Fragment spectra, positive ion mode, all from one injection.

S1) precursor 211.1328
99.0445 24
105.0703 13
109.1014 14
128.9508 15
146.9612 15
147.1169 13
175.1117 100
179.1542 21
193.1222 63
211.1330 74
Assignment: Ion formula C12H19O3+; adduct and structure open. Retention time: 3.2 min.
Peaks: 99.0445 C5H7O2+ (C7H12O lost); 105.0703 C8H9+ (C4H10O3 lost); 109.1014 C8H13+ (C4H6O3 lost); 147.1169 C11H15+ (CH2O2 + H2O lost); 175.1117 C12H15O+ (2 H2O lost); 193.1222 C12H17O2+ (H2O lost); 211.1330 C12H19O3+ precursor

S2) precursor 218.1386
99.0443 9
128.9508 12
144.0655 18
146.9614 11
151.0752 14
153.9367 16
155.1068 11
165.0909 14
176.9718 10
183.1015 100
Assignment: Ion formula C10H20NO4+; adduct and structure open. Retention time: 3.2 min.
Peaks: 99.0443 C5H7O2+ (C5H13NO2 lost); 144.0655 C6H10NO3+ (C4H10O lost); 151.0752 C9H11O2+ (CH9NO2 lost); 155.1068 C9H15O2+ (CH5NO2 lost); 165.0909 C10H13O2+ (2 H2O + NH3 lost); 183.1015 C10H15O3+ (H2O + NH3 lost)

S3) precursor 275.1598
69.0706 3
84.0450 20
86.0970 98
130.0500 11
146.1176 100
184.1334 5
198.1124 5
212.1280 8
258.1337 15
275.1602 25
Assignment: Level 3: related to the [M+H]+ ion of gamma-Glutamylleucine, CC(C)CC(NC(=O)CCC(N)C(=O)O)C(=O)O, with +CH2 (+14.0157 Da). That gives C12H22N2O5 ([M+H]+). Probably one more CH2 (methylated form or homolog); the site is not known. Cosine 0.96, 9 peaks. Retention time: 3.3 min.
Peaks: 84.0450 C4H6NO+ (C8H17NO4 lost); 86.0970 C5H12N+ (C7H11NO5 lost); 130.0500 C5H8NO3+ (C7H15NO2 lost); 146.1176 C7H16NO2+ (C5H7NO3 lost); 184.1334 C10H18NO2+ (C2H5NO3 lost); 198.1124 C10H16NO3+ (C2H7NO2 lost); 212.1280 C11H18NO3+ (CH5NO2 lost); 258.1337 C12H20NO5+ (NH3 lost); 275.1602 C12H23N2O5+ precursor

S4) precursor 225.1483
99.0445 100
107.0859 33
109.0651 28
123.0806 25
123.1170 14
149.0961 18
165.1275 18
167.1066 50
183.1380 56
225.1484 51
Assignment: Ion formula C13H21O3+; adduct and structure open. Retention time: 3.6 min.
Peaks: 99.0445 C5H7O2+ (C8H14O lost); 107.0859 C8H11+ (C5H10O3 lost); 109.0651 C7H9O+ (C6H12O2 lost); 123.0806 C8H11O+ (C5H10O2 lost); 123.1170 C9H15+ (C4H6O3 lost); 149.0961 C10H13O+ (C3H8O2 lost); 165.1275 C11H17O+ (C2H4O2 lost); 167.1066 C10H15O2+ (C3H6O lost); 183.1380 C11H19O2+ (C2H2O lost); 225.1484 C13H21O3+ precursor

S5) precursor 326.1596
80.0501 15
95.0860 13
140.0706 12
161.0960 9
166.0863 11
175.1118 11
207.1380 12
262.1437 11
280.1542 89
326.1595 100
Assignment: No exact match. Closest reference: 3-Pyrrolidineacetic acid, 2-carboxy-4-[(1Z,3E,5R)-5-carboxy-1-methyl-1,3-hexadien-1-yl]-, (2S,3S,4S)-, CC(=CC=CC(C)C(=O)O)C1CNC(C(=O)O)C1CC(=O)O ([M+H]+ 312.1442), shifted by +14.0157 (+CH2). That gives C16H23NO6 ([M+H]+). Suggests one more CH2 (methylated form or homolog). The formula is firmer than the structure. Retention time: 3.7 min.
Peaks: 80.0501 C5H6N+; 95.0860 C7H11+; 140.0706 C7H10NO2+ (C9H14O4 lost); 161.0960 C11H13O+ (C5H11NO5 lost); 166.0863 C9H12NO2+ (C7H12O4 lost); 175.1118 C12H15O+ (C4H9NO5 lost); 207.1380 C13H19O2+ (C3H5NO4 lost); 262.1437 C15H20NO3+ (CH2O2 + H2O lost); 280.1542 C15H22NO4+ (CH2O2 lost); 326.1595 C16H24NO6+ precursor

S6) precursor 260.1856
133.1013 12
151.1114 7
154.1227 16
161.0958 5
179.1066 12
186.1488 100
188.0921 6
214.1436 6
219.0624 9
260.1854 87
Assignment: Ion formula C13H26NO4+; adduct and structure open. Retention time: 3.7 min.
Peaks: 133.1013 C10H13+ (C3H13NO4 lost); 151.1114 C10H15O+ (C3H11NO3 lost); 154.1227 C9H16NO+ (C4H10O3 lost); 161.0958 C11H13O+ (C2H13NO3 lost); 179.1066 C11H15O2+ (C2H11NO2 lost); 186.1488 C10H20NO2+ (C3H6O2 lost); 188.0921 C8H14NO4+ (C5H12 lost); 214.1436 C11H20NO3+ (C2H6O lost); 260.1854 C13H26NO4+ precursor

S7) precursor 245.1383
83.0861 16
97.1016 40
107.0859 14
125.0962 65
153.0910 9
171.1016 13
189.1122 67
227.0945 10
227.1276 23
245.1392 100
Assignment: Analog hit: Diethyl 2-methyl-3-oxosuccinate | CCOC(=O)C(=O)C(C)C(=O)OCC | [M+H]+ | delta +42.0470 | +C3H6. Ion C12H21O5+, neutral C12H20O5. The formula is firmer than the structure. Retention time: 3.7 min.
Peaks: 83.0861 C6H11+ (C6H10O5 lost); 97.1016 C7H13+ (C5H8O5 lost); 107.0859 C8H11+ (C4H10O5 lost); 125.0962 C8H13O+ (C4H8O4 lost); 153.0910 C9H13O2+ (C3H8O3 lost); 171.1016 C9H15O3+ (C3H6O2 lost); 189.1122 C9H17O4+ (C3H4O lost); 245.1392 C12H21O5+ precursor

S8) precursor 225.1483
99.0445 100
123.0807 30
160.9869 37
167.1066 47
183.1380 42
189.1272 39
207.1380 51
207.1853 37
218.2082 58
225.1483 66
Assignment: Ion formula C13H21O3+; adduct and structure open. Retention time: 3.8 min.
Peaks: 99.0445 C5H7O2+ (C8H14O lost); 123.0807 C8H11O+ (C5H10O2 lost); 167.1066 C10H15O2+ (C3H6O lost); 183.1380 C11H19O2+ (C2H2O lost); 189.1272 C13H17O+ (2 H2O lost); 207.1380 C13H19O2+ (H2O lost); 225.1483 C13H21O3+ precursor

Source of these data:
Study organism: Synechococcus and Environmental
MS platform: Q-Exactive HF
Preparation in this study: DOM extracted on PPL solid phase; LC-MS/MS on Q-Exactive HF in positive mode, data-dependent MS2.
Run details: method: Q-Exactive HF, positive mode, MS2
Title: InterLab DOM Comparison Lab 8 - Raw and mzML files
Keywords: InterLab DOM Samples
